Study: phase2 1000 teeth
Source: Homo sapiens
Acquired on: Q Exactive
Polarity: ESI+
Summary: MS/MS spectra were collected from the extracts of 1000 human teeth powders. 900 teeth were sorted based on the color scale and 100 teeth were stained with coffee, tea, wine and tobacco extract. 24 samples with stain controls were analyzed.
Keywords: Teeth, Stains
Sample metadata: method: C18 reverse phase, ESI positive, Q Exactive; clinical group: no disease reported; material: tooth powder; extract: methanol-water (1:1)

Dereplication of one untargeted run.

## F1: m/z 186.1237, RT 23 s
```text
(186.1232 100) "C8H16N3O2+ precursor"
(169.0970 50) "C8H13N2O2+ loss of NH3"
(169.0607 11)
(168.1131 11) "C8H14N3O+ loss of H2O"
(168.0651 11)
(154.0967 9) "C7H12N3O+ loss of CH4O"
(144.0655 34)
(141.1021 49) "C7H13N2O+ loss of CH3NO"
(141.0656 14) "C6H9N2O2+ loss of C2H7N"
(140.0703 15) "C7H10NO2+ loss of CH6N2"
(138.0549 19)
(129.1021 54) "C6H13N2O+ loss of C2H3NO"
(127.0865 10) "C6H11N2O+ loss of C2H5NO"
(127.0389 6)
(126.0912 12) "C7H12NO+ loss of CH4N2O"
(126.0659 12) "C5H8N3O+ loss of C3H8O"
(126.0549 42) "C6H8NO2+ loss of C2H8N2"
(115.0865 62) "C5H11N2O+ loss of C3H5NO"
(113.0708 7) "C5H9N2O+ loss of C3H7NO"
(113.0345 6) "C4H5N2O2+ loss of C4H11N"
(112.0757 11) "C6H10NO+ loss of C2H6N2O"
(109.0283 6)
(98.0600 18) "C5H8NO+ loss of C3H8N2O"
(97.0284 26) "C5H5O2+ loss of C3H11N3"
(96.0443 9) "C5H6NO+ loss of C3H10N2O"
(86.0601 10) "C4H8NO+"
(84.0809 22) "C5H10N+"
(84.0445 19) "C4H6NO+"
```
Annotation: The ion is C8H16N3O2+. Confidence 0.97.

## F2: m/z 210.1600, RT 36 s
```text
(210.1601 100) "C11H20N3O+ precursor"
(193.1334 22) "C11H17N2O+ loss of NH3"
(193.0968 10)
(192.1130 5)
(182.1651 6) "C10H20N3+ loss of CO"
(182.1288 3) "C9H16N3O+ loss of C2H4"
(179.1176 4) "C10H15N2O+ loss of CH5N"
(179.0816 2)
(165.1386 3) "C10H17N2+ loss of CH3NO"
(165.1021 8) "C9H13N2O+ loss of C2H7N"
(153.1385 3) "C9H17N2+ loss of C2H3NO"
(151.1229 3) "C9H15N2+ loss of C2H5NO"
(151.0865 6) "C8H11N2O+ loss of C3H9N"
(141.1021 3) "C7H13N2O+ loss of C4H7N"
(139.0865 3) "C7H11N2O+ loss of C4H9N"
(137.0708 2) "C7H9N2O+ loss of C4H11N"
(134.0963 3) "C9H12N+ loss of C2H8N2O"
(126.1277 4) "C8H16N+ loss of C3H4N2O"
(125.0708 3) "C6H9N2O+ loss of C5H11N"
(115.0866 2) "C5H11N2O+ loss of C6H9N"
(113.0709 2) "C5H9N2O+ loss of C6H11N"
(111.0916 4) "C6H11N2+ loss of C5H9NO"
(99.0916 10) "C5H11N2+"
(98.0600 3) "C5H8NO+"
(97.0760 3) "C5H9N2+"
(86.0965 2) "C5H12N+"
(84.0809 5) "C5H10N+"
(84.0445 4) "C4H6NO+"
```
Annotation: The ion is C11H20N3O+. Confidence 0.91.

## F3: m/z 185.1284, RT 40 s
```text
(185.1282 32) "C9H17N2O2+ precursor"
(168.1382 7)
(168.1019 5) "C9H14NO2+ loss of NH3"
(167.1178 10) "C9H15N2O+ loss of H2O"
(167.0808 3)
(157.1336 2)
(155.1178 100) "C8H15N2O+ loss of CH2O"
(154.0862 6) "C8H12NO2+ loss of CH5N"
(143.1179 2)
(140.1068 3)
(140.0705 14) "C7H10NO2+ loss of C2H7N"
(139.0863 4) "C7H11N2O+ loss of C2H6O"
(126.0913 13) "C7H12NO+ loss of C2H5NO"
(125.1073 6) "C7H13N2+ loss of C2H4O2"
(125.0709 3)
(115.0865 24) "C5H11N2O+ loss of C4H6O"
(115.0502 3)
(114.0913 2)
(112.0756 22) "C6H10NO+ loss of C3H7NO"
(100.0756 5) "C5H10NO+ loss of C4H7NO"
(98.0600 11) "C5H8NO+ loss of C4H9NO"
(96.0807 2)
(86.0965 6) "C5H12N+ loss of C4H5NO2"
(86.0601 3)
(84.9598 3)
(84.0809 5) "C5H10N+"
```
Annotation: The ion is C9H17N2O2+. Confidence 0.99.

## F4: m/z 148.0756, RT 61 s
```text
(148.0757 100) "C9H10NO+ precursor"
(133.0521 5) "C8H7NO+•"
(131.0491 1) "C9H7O+ loss of NH3"
(130.0972 1)
(130.0650 13) "C9H8N+ loss of H2O"
(120.0807 8) "C8H10N+ loss of CO"
(105.0335 2) "C7H5O+ loss of C2H5N"
(103.0542 3) "C8H7+ loss of CH3NO"
```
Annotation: Putatively 3-methyl-2-oxindole (C9H9NO, [M+H]+): CC1C(O)=Nc2ccccc21 Could also be Cc1c(O)[nH]c2ccccc12. Compound class: Indoles and derivatives.

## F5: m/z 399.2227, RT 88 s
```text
(399.2238 100) "C18H31N4O6+ precursor"
(302.1703 40) "C13H24N3O5+ loss of C5H7NO"
(286.1752 11) "C13H24N3O4+"
(286.1395 57) "C12H20N3O5+"
(284.1609 6) "C13H22N3O4+"
(229.1546 66) "C11H21N2O3+"
(227.1387 12) "C11H19N2O3+"
(199.1439 13) "C10H19N2O2+"
(189.1229 6) "C8H17N2O3+"
(189.0867 6) "C7H13N2O4+"
(187.1073 7) "C8H15N2O3+"
(183.1494 12) "C10H19N2O+"
(173.0920 39) "C7H13N2O3+"
(171.0763 57) "C7H11N2O3+"
(155.0814 23) "C7H11N2O2+"
(143.1181 6) "C7H15N2O+"
(143.0814 26) "C6H11N2O2+"
(142.0502 6) "C6H8NO3+"
(132.0653 7) "C5H10NO3+"
(129.1021 8) "C6H13N2O+"
(127.0865 22) "C6H11N2O+"
(116.0706 38) "C5H10NO2+"
(115.0864 12) "C5H11N2O+"
(114.0549 7) "C5H8NO2+"
(110.0712 7) "C5H8N3+"
(86.0965 35) "C5H12N+"
(86.0601 71) "C4H8NO+"
(84.0808 4) "C5H10N+"
```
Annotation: C18H31N4O6+; most likely C18H30N4O6 as [M+H]+. No structure assigned. Confidence 0.96.

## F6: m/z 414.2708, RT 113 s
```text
(414.2712 51) "C19H36N5O5+ precursor"
(397.2448 20) "C19H33N4O5+ loss of NH3"
(369.2498 39) "C18H33N4O4+ loss of CH3NO"
(301.1865 56) "C13H25N4O4+"
(284.1601 68) "C13H22N3O4+"
(256.1653 20) "C12H22N3O3+"
(227.1388 21) "C11H19N2O3+"
(199.1439 23) "C10H19N2O2+"
(188.1387 5) "C8H18N3O2+"
(188.1027 6) "C7H14N3O3+"
(171.1123 12) "C8H15N2O2+"
(171.0763 100) "C7H11N2O3+"
(155.0815 5) "C7H11N2O2+"
(143.1178 20) "C7H15N2O+"
(143.0815 20) "C6H11N2O2+"
(142.0500 4) "C6H8NO3+"
(131.1178 8) "C6H15N2O+"
(131.0818 4) "C5H11N2O2+"
(129.1020 7) "C6H13N2O+"
(127.0866 10) "C6H11N2O+"
(120.0807 6) "C8H10N+"
(116.0707 5) "C5H10NO2+"
(115.0866 6) "C5H11N2O+"
(114.0548 5) "C5H8NO2+"
(110.0711 5) "C5H8N3+"
(86.0965 71) "C5H12N+"
(86.0601 57) "C4H8NO+"
(84.0809 5) "C5H10N+"
```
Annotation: C19H36N5O5+; most likely C19H35N5O5 as [M+H]+. No structure assigned. Confidence 0.97.

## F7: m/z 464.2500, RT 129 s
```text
(464.2459 5) "C22H34N5O6+ precursor"
(447.2243 2)
(429.2148 2)
(333.1553 4)
(299.1711 4) "C13H23N4O4+"
(276.1340 29) "C14H18N3O3+"
(259.1075 11) "C14H15N2O3+"
(242.0809 6) "C14H12NO3+"
(186.0905 3)
(165.1023 36) "C9H13N2O+"
(155.0816 3)
(143.1179 4) "C7H15N2O+"
(136.0759 3)
(132.1019 4)
(131.0491 3)
(129.1022 3)
(127.0865 4) "C6H11N2O+"
(120.0808 100) "C8H10N+"
(115.0864 3)
(110.0713 3)
(86.0965 14) "C5H12N+"
(86.0601 5) "C4H8NO+"
(84.0809 3)
(84.0445 2)
```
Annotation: C22H34N5O6+; most likely C22H33N5O6 as [M+H]+. No structure assigned. Class: Polypeptides. Confidence 0.99.

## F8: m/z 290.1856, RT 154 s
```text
(290.1864 14) "C16H24N3O2+ precursor"
(245.1647 3)
(205.0972 9) "C11H13N2O2+ loss of C5H11N"
(191.1174 3)
(177.1019 16) "C10H13N2O+"
(171.1127 9) "C8H15N2O2+"
(143.1178 14) "C7H15N2O+"
(132.0808 2)
(120.0807 67) "C8H10N+"
(86.0965 100) "C5H12N+"
```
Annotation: Ion C16H24N3O2+; neutral C16H23N3O2, RDBE 7; structure open.

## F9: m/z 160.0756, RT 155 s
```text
(160.0757 100) "C10H10NO+ precursor"
(142.0650 2) "C10H8N+ loss of H2O"
(132.0807 13) "C9H10N+ loss of CO"
(131.9743 1)
(118.0650 19) "C8H8N+ loss of C2H2O"
(117.0700 1) "C9H9+ loss of HNCO"
(117.0572 1)
(113.9638 2)
(100.0756 1)
```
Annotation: C10H10NO+; most likely C10H9NO as [M+H]+. No structure assigned. Confidence 0.92.
Candidates for C10H9NO [M+H]+, with the chance of each: 3-Acetylindole, CC(=O)c1c[nH]c2ccccc12 (0.17); Indole-3-acetaldehyde, O=CCc1c[nH]c2ccccc12 (0.07); other (0.76)

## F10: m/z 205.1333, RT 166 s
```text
(205.1342 100) "C12H17N2O+ precursor"
(188.1430 8)
(188.1063 6) "C12H14NO+ loss of NH3"
(187.1092 3)
(187.0869 2)
(177.1391 6) "C11H17N2+ loss of CO"
(177.1022 3) "C10H13N2O+ loss of C2H4"
(174.0906 2) "C11H12NO+ loss of CH5N"
(169.1015 2)
(163.1235 2) "C10H15N2+ loss of C2H2O"
(163.0866 3) "C9H11N2O+ loss of C3H6"
(162.1279 3) "C11H16N+ loss of HNCO"
(160.1121 29) "C11H14N+ loss of CH3NO"
(160.0755 3) "C10H10NO+ loss of C2H7N"
(159.1165 3)
(149.0715 2) "C8H9N2O+ loss of C4H8"
(146.0967 5) "C10H12N+ loss of C2H5NO"
(145.1014 4) "C11H13+ loss of CH4N2O"
(138.0912 5) "C8H12NO+ loss of C4H5N"
(134.0965 2) "C9H12N+ loss of C3H5NO"
(132.0806 3) "C9H10N+ loss of C3H7NO"
(124.0759 4) "C7H10NO+ loss of C5H7N"
(122.0964 3) "C8H12N+ loss of C4H5NO"
(120.0808 7) "C8H10N+ loss of C4H7NO"
(110.0601 2) "C6H8NO+ loss of C6H9N"
(108.0806 4) "C7H10N+ loss of C5H7NO"
(94.0651 5) "C6H8N+"
(80.0497 5) "C5H6N+"
```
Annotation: The ion is C12H17N2O+. Confidence 0.99.

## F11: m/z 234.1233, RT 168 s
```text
(234.1242 100) "C12H16N3O2+ precursor"
(217.1339 1)
(217.0971 2) "C12H13N2O2+ loss of NH3"
(216.1391 1)
(216.1027 2)
(206.1292 3) "C11H16N3O+ loss of CO"
(190.1338 9) "C11H16N3+ loss of CO2"
(189.1021 9) "C11H13N2O+ loss of CH3NO"
(188.1198 1)
(188.1043 3)
(173.0947 2)
(164.0459 1) "C7H6N3O2+ loss of C5H10"
(161.1076 1) "C10H13N2+ loss of C2H3NO2"
(134.0711 6) "C7H8N3+"
(133.0639 1) "C9H9O+"
(120.0807 5) "C8H10N+"
(110.0712 1) "C5H8N3+"
(108.0555 26) "C5H6N3+"
(105.0699 4) "C8H9+"
(102.0549 3) "C4H8NO2+"
(98.0601 1) "C5H8NO+"
(96.0808 4) "C6H10N+"
(93.0447 11) "C5H5N2+"
(86.0966 1) "C5H12N+"
(84.0809 1) "C5H10N+"
(84.0445 1) "C4H6NO+"
(81.0700 2) "C6H9+"
(81.0450 2) "C4H5N2+"
```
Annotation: The ion is C12H16N3O2+. Confidence 0.98.

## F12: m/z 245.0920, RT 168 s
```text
(245.0904 85) "C13H13N2O3+ precursor"
(228.1383 22)
(228.1019 23)
(227.1171 44)
(227.0816 100) "C13H11N2O2+ loss of H2O"
(217.1339 30)
(203.1181 36)
(200.1069 84)
(199.0864 91) "C12H11N2O+ loss of CH2O2"
(186.0916 22) "C12H12NO+ loss of CHNO2"
(181.0974 9)
(172.1122 8)
(171.0915 15) "C11H11N2+ loss of C2H2O3"
(158.0963 46) "C11H12N+ loss of C2HNO3"
(157.0759 25) "C10H9N2+ loss of C3H4O3"
(144.0806 18) "C10H10N+"
(136.0758 15) "C8H10NO+"
(132.0807 9) "C9H10N+"
(131.0491 17) "C9H7O+"
(126.0548 17) "C6H8NO2+"
(120.0808 33) "C8H10N+"
(118.0651 16) "C8H8N+"
(117.0699 16) "C9H9+"
(109.0761 9) "C6H9N2+"
(105.0697 9) "C8H9+"
(94.0653 9) "C6H8N+"
(91.0542 18) "C7H7+"
(86.0966 36)
```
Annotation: The ion is C13H13N2O3+. Confidence 0.97.

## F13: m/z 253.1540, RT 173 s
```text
(253.1542 100) "C13H21N2O3+ precursor"
(236.1441 1)
(235.1454 1)
(225.1605 1)
(225.1028 1)
(208.1528 1)
(208.1143 1)
(207.1494 6) "C12H19N2O+ loss of CH2O2"
(202.1068 1)
(199.1482 1)
(194.1175 1) "C11H16NO2+ loss of C2H5NO"
(193.1347 1)
(179.1534 1)
(169.0970 1)
(156.1020 1)
(155.0813 1)
(152.0704 1) "C8H10NO2+"
(151.0865 1) "C8H11N2O+"
(139.0865 20) "C7H11N2O+"
(133.1005 1)
(127.0864 1) "C6H11N2O+"
(123.1166 2) "C9H15+"
(95.0858 1) "C7H11+"
(94.0650 1)
(91.0541 1)
(86.0963 1)
(84.0808 1) "C5H10N+"
(81.0701 4) "C6H9+"
```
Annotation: The ion is C13H21N2O3+. Confidence 0.98.

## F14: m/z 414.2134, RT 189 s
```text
(414.2114 11) "C21H28N5O4+ precursor"
(397.1864 10) "C21H25N4O4+ loss of NH3"
(369.1919 47) "C20H25N4O3+ loss of CH3NO"
(284.1026 100) "C15H14N3O3+"
(256.1078 84) "C14H14N3O2+"
(227.0816 55) "C13H11N2O2+"
(199.0865 32) "C12H11N2O+"
(130.0652 5) "C9H8N+"
(120.0808 3)
(118.0649 3)
(86.0965 23) "C5H12N+"
```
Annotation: The ion is C21H28N5O4+. Class: Carboxylic acids and derivatives. Confidence 0.99.

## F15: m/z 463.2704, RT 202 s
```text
(384.8602 2)
(364.2022 52) "C22H26N3O2+ loss of C5H9NO"
(344.1959 31) "C19H26N3O3+"
(316.2033 3)
(271.1803 3)
(267.1487 38) "C17H19N2O+"
(245.1284 43) "C14H17N2O2+"
(217.1335 69) "C13H17N2O+"
(197.1283 75) "C10H17N2O2+"
(174.1282 2)
(169.1335 59) "C9H17N2O+"
(126.0547 2)
(120.0807 100) "C8H10N+"
(98.0601 7) "C5H8NO+"
(86.0966 9) "C5H12N+"
(84.0805 2)
```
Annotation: The ion is C27H35N4O3+. Class: Carboxylic acids and derivatives. Confidence 0.98.
Candidates for C27H34N4O3 [M+H]+, with the chance of each: CC(C)C(N)C(=O)N1CCCC1C(=O)NC(Cc1ccccc1)C(=O)N1CCc2ccccc21 (in silico) (0.15); other (0.85)

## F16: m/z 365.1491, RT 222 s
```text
(365.1463 29) "C21H21N2O4+ precursor"
(201.1022 100) "C12H13N2O+"
(123.0439 5) "C7H7O2+"
(119.0488 3)
```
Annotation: Tentative composition C21H21N2O4+. Confidence 0.71.

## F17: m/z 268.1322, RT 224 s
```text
(250.1777 24)
(136.0757 100) "C8H10NO+"
(134.0963 2)
(119.0492 6) "C8H7O+"
(107.0489 2)
(105.0699 22) "C8H9+"
(91.0542 7) "C7H7+"
```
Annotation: Level 4: C17H17NO2 | [M+H]+.

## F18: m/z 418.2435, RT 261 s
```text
(401.2162 43) "C20H33O8+ loss of NH3"
(329.1599 12) "C16H25O7+ loss of C4H11NO"
(311.1497 2)
(255.1590 3)
(249.1120 5)
(237.1619 3)
(232.2072 2)
(214.0861 4)
(201.1120 100) "C10H17O4+"
(183.1018 26) "C10H15O3+"
(147.0651 30) "C6H11O4+"
(135.0803 41) "C9H11O+"
(133.0642 2)
(129.0545 42) "C6H9O3+"
(120.0887 2)
(119.0856 32) "C9H11+"
(111.0439 28) "C6H7O2+"
(107.0856 9) "C8H11+"
(105.0697 2)
(101.0597 15) "C5H9O2+"
(90.9767 3)
(82.0653 21)
```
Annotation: The ion is C20H36NO8+. Confidence 1.00.

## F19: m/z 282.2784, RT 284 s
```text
(282.2787 100) "C18H36NO+ precursor"
(265.2525 1) "C18H33O+ loss of NH3"
(264.2682 11) "C18H34N+ loss of H2O"
(252.2683 14) "C17H34N+ loss of CH2O"
(211.2061 1) "C14H27O+ loss of C4H9N"
(135.1167 1) "C10H15+"
(134.0680 9)
(133.0647 7)
(123.1169 1) "C9H15+"
(121.1010 2) "C9H13+"
(111.1168 1) "C8H15+"
(109.1011 3) "C8H13+"
(107.0855 2) "C8H11+"
(100.0757 1)
(97.1011 3) "C7H13+"
(97.0648 1) "C6H9O+"
(96.0807 1) "C6H10N+"
(95.0854 5) "C7H11+"
(93.0699 3) "C7H9+"
(86.0601 1) "C4H8NO+"
(85.1013 1) "C6H13+"
(83.0856 4) "C6H11+"
(83.0492 1) "C5H7O+"
(82.0652 2) "C5H8N+"
(81.0700 5) "C6H9+"
(79.0544 3) "C6H7+"
```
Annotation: Tentative composition C18H36NO+. Confidence 0.77.

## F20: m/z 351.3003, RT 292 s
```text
(334.3102 2)
(333.2896 100) "C21H37N2O+ loss of H2O"
(315.2791 23) "C21H35N2+ loss of 2 H2O"
(147.0916 3)
(135.0915 8) "C8H11N2+"
(123.0552 4)
(113.0345 18) "C4H5N2O2+"
(111.0552 2)
(95.0239 3)
(81.0448 3)
```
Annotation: C21H39N2O2+; most likely C21H38N2O2 as [M+H]+. No structure assigned. Class: Organooxygen compounds. Confidence 0.98.

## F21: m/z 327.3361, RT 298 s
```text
(327.3365 71) "C20H43N2O+ precursor"
(313.2923 2)
(312.2891 4)
(310.3097 100) "C20H40NO+ loss of NH3"
(295.1319 2)
(286.1193 30)
(271.0963 6)
(263.1058 4)
(259.1732 2)
(258.1695 3)
(257.0805 17)
(256.2635 2)
(256.2342 3)
(255.2316 6)
(254.0933 4)
(239.2369 4)
(239.0701 12)
(207.0432 3)
(202.1075 3)
(140.1433 2)
(123.1168 9) "C9H15+"
(109.1012 4)
(102.0915 3)
(95.0855 7) "C7H11+"
(89.1075 2)
(85.1015 2)
(83.0857 4)
(81.0699 8) "C6H9+"
```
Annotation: C20H43N2O+; most likely C20H42N2O as [M+H]+. No structure assigned. Class: Fatty Acyls. Confidence 0.99.
Candidates for C20H42N2O [M+H]+, with the chance of each: palmitoylputrescine, CCCCCCCCCCCCCCCC(=O)NCCCCN (0.30); other (0.70)

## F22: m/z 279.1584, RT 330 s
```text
(261.2211 3)
(169.1220 4)
(149.1324 2)
(149.0233 100) "C8H5O3+"
(137.1323 3) "C10H17+"
(135.1167 4) "C10H15+"
(133.1010 2) "C10H13+"
(125.0957 3)
(123.1167 6) "C9H15+"
(121.1012 5) "C9H13+"
(109.1012 11) "C8H13+"
(107.0853 3)
(97.1009 2)
(95.0855 17) "C7H11+"
(93.0698 4) "C7H9+"
(81.0700 16) "C6H9+"
(80.9480 4)
(79.0543 3)
```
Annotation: C16H22O4, [M+H]+: Dibutyl phthalate or an isomer (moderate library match). CCCCOC(=O)c1ccccc1C(=O)OCCCC. (Benzenoids / Benzene and substituted derivatives)
